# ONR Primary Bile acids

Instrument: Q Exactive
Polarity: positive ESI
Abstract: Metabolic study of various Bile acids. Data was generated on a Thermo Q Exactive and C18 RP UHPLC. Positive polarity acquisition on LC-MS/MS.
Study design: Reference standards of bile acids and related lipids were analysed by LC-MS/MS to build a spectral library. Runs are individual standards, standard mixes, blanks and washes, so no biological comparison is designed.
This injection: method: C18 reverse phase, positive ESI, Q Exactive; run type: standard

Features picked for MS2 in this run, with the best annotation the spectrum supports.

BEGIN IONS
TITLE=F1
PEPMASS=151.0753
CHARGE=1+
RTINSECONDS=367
79.0545 82 C6H7+ loss of C3H4O2
87.0040 40
88.0043 34
95.0855 51 C7H11+ loss of C2O2
97.0095 108
100.0240 38
105.0699 999 C8H9+ loss of CH2O2
106.0732 41
109.1009 35
123.0806 82 C8H11O+ loss of CO
128.0191 114
133.0649 575 C9H9O+ loss of H2O
151.0754 990 precursor
END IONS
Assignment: Likely formula C9H10O2 ([M+H]+, ion C9H11O2+). (p = 0.99).
Candidates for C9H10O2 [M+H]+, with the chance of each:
  Hydrocinnamic acid, O=C(O)CCc1ccccc1, p=30%
  CC(=O)c1cc(C)ccc1O, p=5%
  not listed, p=65%

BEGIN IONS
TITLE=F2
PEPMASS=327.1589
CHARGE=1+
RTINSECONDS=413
69.0702 52 C5H9+
80.9478 88
95.0158 98
142.1583 22
203.0337 52 C11H7O4+
205.0793 23
230.2281 24
239.0703 338 C15H11O3+ loss of C5H12O
253.0868 92 C16H13O3+ loss of C4H10O
259.0967 87 C15H15O4+ loss of C5H8
271.0512 24
271.0960 396 C16H15O4+ loss of C4H8
285.1119 288 C17H17O4+ loss of C3H6
297.1123 102 C18H17O4+ loss of C2H6
327.1589 999 precursor
END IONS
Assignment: Ion formula C20H23O4+; adduct and structure open. Likely class: Coumarins and derivatives. (p = 1.00)

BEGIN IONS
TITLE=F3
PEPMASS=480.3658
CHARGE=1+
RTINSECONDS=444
74.8990 26
80.9479 31
245.0259 32
292.2241 183 C16H31NNaO2+
480.3664 999 precursor
END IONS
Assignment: Ion formula C26H51NNaO5+; adduct and structure open. (p = 0.92)

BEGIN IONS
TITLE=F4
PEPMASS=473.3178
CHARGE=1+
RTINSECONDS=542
57.0704 84 C4H9+
249.0673 256 C13H14O3P+
305.1297 518 C17H22O3P+
361.1929 999 C21H30O3P+
362.1966 107
417.2547 304 C25H38O3P+ loss of C4H8
418.2600 47
473.3185 63 precursor
END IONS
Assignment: Likely formula C29H45O3P ([M+H]+, ion C29H46O3P+). Likely class: Benzene and substituted derivatives. (p = 0.94).
Candidates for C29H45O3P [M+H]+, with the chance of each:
  CC(C)(C)c1ccc(OP(C)(=O)Oc2ccc(C(C)(C)C)cc2C(C)(C)C)c(C(C)(C)C)c1, p=25%
  bis(2,4-ditert-butylphenyl) methyl phosphite, COP(Oc1ccc(C(C)(C)C)cc1C(C)(C)C)Oc1ccc(C(C)(C)C)cc1C(C)(C)C, p=14%
  Cc1cc(C(C)(C)C)c(OP(O)Oc2ccc(C(C)(C)C)cc2C(C)(C)C)c(C(C)(C)C)c1, p=11%
  not listed, p=50%

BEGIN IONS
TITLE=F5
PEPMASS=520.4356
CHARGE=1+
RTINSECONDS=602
57.0703 271 C4H9+
71.0454 56
97.1255 63
149.0601 152 C9H9O2+
177.0546 999 C10H9O3+
195.0641 84
300.2371 65
494.5214 74
END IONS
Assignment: Likely formula C32H54O4 ([M+NH4]+, ion C32H58NO4+). (p = 0.97)

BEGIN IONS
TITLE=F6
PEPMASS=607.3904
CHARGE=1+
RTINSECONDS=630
51.9065 50
54.0030 45
57.0703 121 C4H9+
327.0781 339 C18H16O4P+
383.1439 522
439.2022 645 C26H32O4P+
495.2656 999 C30H40O4P+
496.2686 120
551.3251 316
END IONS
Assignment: Likely formula C38H55O4P ([M+H]+, ion C38H56O4P+). Likely class: Organic phosphoric acids and derivatives. (p = 0.97).
Candidates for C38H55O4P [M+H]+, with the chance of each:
  CC(C)(C)c1ccc(OP(=O)(Oc2ccc(C(C)(C)C)cc2C(C)(C)C)Oc2ccc(C(C)(C)C)cc2C(C)(C)C)cc1 (in silico), p=15%
  (2-tert-butylphenyl) bis(2,4-ditert-butylphenyl) phosphate, CC(C)(C)c1ccc(OP(=O)(Oc2ccccc2C(C)(C)C)Oc2ccc(C(C)(C)C)cc2C(C)(C)C)c(C(C)(C)C)c1, p=14%
  not listed, p=71%

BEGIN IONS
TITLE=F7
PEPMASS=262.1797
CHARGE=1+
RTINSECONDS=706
57.0704 69 C4H9+
58.0656 275 C3H8N+
149.0596 14 C9H9O2+
161.0966 10
179.1066 12 C11H15O2+ loss of C5H9N
189.0911 71 C12H13O2+ loss of C4H11N
205.1231 14 C13H17O2+ loss of C3H7N
206.1181 19 C12H16NO2+ loss of C4H8
217.1586 13 C15H21O+ loss of CH3NO
220.1703 12 C14H22NO+ loss of C2H2O
245.1537 35 C16H21O2+ loss of NH3
262.1800 999 precursor
END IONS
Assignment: Ion formula C16H24NO2+; adduct and structure open. (p = 1.00)

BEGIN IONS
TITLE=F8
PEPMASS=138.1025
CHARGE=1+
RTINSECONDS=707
55.0547 7 C4H7+ loss of C3H5N3
56.0500 25 C3H6N+ loss of C4H6N2
56.9425 7
57.0452 20 C2H5N2+ loss of C5H7N
69.0450 11 C3H5N2+ loss of C4H7N
70.0654 9 C4H8N+ loss of C3H4N2
72.9373 30
79.0542 5 C6H7+ loss of CH5N3
80.0495 12 C5H6N+ loss of C2H6N2
81.0700 6 C6H9+ loss of CH3N3
82.0650 6 C5H8N+ loss of C2H4N2
83.0604 8 C4H7N2+ loss of C3H5N
90.9478 19
94.0650 8 C6H8N+ loss of CH4N2
95.0602 15 C5H7N2+ loss of C2H5N
96.0443 5
96.0557 10 C4H6N3+ loss of C3H6
96.0806 18 C6H10N+ loss of CH2N2
97.0760 73 C5H9N2+ loss of C2H3N
98.0600 18
98.0710 10 C4H8N3+ loss of C3H4
98.0966 12 C6H12N+ loss of CN2
102.9480 6
108.9581 6
109.0760 7 C6H9N2+ loss of CH3N
110.0598 5
110.0716 12 C5H8N3+ loss of C2H4
110.0962 5
111.0915 7 C6H11N2+ loss of HCN
113.9633 16
116.9718 7
121.0397 16
121.0760 37 C7H9N2+ loss of NH3
131.9742 10
132.9586 19
138.1024 999 precursor
END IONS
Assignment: Ion formula C7H12N3+; adduct and structure open. (p = 1.00)

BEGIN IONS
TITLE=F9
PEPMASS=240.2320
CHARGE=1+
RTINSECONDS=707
55.0547 149 C4H7+
57.0703 118 C4H9+
58.0654 32
60.0448 264 C2H6NO+
69.0702 422 C5H9+
71.0858 81 C5H11+
83.0856 259 C6H11+
85.1009 73 C6H13+
97.1011 267 C7H13+
100.0760 23 C5H10NO+
100.1118 51 C6H14N+
111.1168 220 C8H15+
123.0802 18
123.1164 32
125.1322 82 C9H17+
181.1948 63
198.2214 575 C13H28N+ loss of C2H2O
199.2253 55
240.2319 999 precursor
END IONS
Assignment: Level 3: related to the [M+H-H2O]+ ion of N-(10-hydroxy-10-methylundecyl)acetamide, CC(=O)NCCCCCCCCCC(C)(C)O, with +CH2 (+14.0157 Da). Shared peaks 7, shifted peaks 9. Ion formula C15H30NO+. Likely change: one more CH2 (methylated form or homolog). The formula is firmer than the structure.

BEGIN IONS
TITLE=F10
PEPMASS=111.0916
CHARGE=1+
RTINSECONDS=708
69.0450 24 C3H5N2+ loss of C3H6
70.0654 155 C4H8N+ loss of C2H3N
83.0605 10 C4H7N2+ loss of C2H4
87.0040 12
88.0041 7
93.0446 7
97.0094 6
111.0916 999 precursor
END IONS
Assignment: Ion formula C6H11N2+; adduct and structure open. (p = 1.00)

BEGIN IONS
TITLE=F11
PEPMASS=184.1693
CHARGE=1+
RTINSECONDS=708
55.0547 72 C4H7+
57.0703 46 C4H9+
58.0656 43 C3H8N+
60.0448 369 C2H6NO+
69.0702 563 C5H9+
72.0811 34
83.0856 337 C6H11+
86.0965 60 C5H12N+ loss of C6H10O
125.0962 39
125.1324 229 C9H17+ loss of C2H5NO
142.1590 999 C9H20N+ loss of C2H2O
143.1625 47
184.1695 962 precursor
END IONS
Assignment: Ion formula C11H22NO+; adduct and structure open. (p = 0.99)

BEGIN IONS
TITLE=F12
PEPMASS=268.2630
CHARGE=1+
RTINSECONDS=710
55.0547 102 C4H7+
57.0703 145 C4H9+
60.0448 228 C2H6NO+
69.0701 347 C5H9+
71.0858 127 C5H11+
83.0856 340 C6H11+
85.1013 90 C6H13+
90.9765 42
97.1011 224 C7H13+
111.1167 147 C8H15+
125.1325 67 C9H17+
139.1480 47 C10H19+
209.2264 14
226.2529 465 C15H32N+ loss of C2H2O
227.2558 35
268.2631 999 precursor
END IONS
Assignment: Tentative composition C17H34NO+. (p = 0.88)
